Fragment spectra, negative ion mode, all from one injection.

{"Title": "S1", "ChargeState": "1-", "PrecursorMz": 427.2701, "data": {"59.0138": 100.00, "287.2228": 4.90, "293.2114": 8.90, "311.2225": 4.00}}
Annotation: Ion formula probably C23H39O7-. CE 27.5.
Peak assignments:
311.2225 C18H31O4-
293.2114 C18H29O3-
287.2228 C16H31O4-
59.0138 C2H3O2-

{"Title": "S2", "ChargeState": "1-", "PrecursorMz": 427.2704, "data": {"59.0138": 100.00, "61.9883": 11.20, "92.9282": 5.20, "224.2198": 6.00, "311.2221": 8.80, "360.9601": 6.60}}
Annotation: Ion formula C23H39O7-; adduct and structure open. CE 27.5.
Peak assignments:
311.2221 C18H31O4-
59.0138 C2H3O2-

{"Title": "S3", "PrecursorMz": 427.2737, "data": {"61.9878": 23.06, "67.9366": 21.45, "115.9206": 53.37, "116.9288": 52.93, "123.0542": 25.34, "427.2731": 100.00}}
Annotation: Unassigned. CE 27.5.

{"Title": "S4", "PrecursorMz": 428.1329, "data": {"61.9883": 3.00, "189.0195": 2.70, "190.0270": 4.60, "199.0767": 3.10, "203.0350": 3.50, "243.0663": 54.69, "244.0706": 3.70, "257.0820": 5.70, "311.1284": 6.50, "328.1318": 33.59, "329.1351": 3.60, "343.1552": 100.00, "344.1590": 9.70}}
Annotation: No annotation. CE 27.5.

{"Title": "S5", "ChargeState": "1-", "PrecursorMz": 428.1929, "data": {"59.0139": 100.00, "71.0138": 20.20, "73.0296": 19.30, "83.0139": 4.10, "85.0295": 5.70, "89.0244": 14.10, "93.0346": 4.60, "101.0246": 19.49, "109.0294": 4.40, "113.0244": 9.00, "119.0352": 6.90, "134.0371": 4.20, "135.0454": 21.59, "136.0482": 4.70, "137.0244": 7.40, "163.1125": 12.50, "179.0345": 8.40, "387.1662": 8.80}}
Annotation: Ion formula C20H30NO9-; adduct and structure open. CE 27.5.
Peak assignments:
387.1662 C18H27O9-
179.0345 C9H7O4-
163.1125 C11H15O-
137.0244 C7H5O3-
135.0454 C8H7O2-
119.0352 C4H7O4-
113.0244 C5H5O3-
109.0294 C6H5O2-
101.0246 C4H5O3-
93.0346 C6H5O-
89.0244 C3H5O3-
85.0295 C4H5O2-
83.0139 C4H3O2-
73.0296 C3H5O2-
71.0138 C3H3O2-
59.0139 C2H3O2-

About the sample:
Species named by the depositors: Clematis chinensis
Mass spectrometer: Q Exactive
Study: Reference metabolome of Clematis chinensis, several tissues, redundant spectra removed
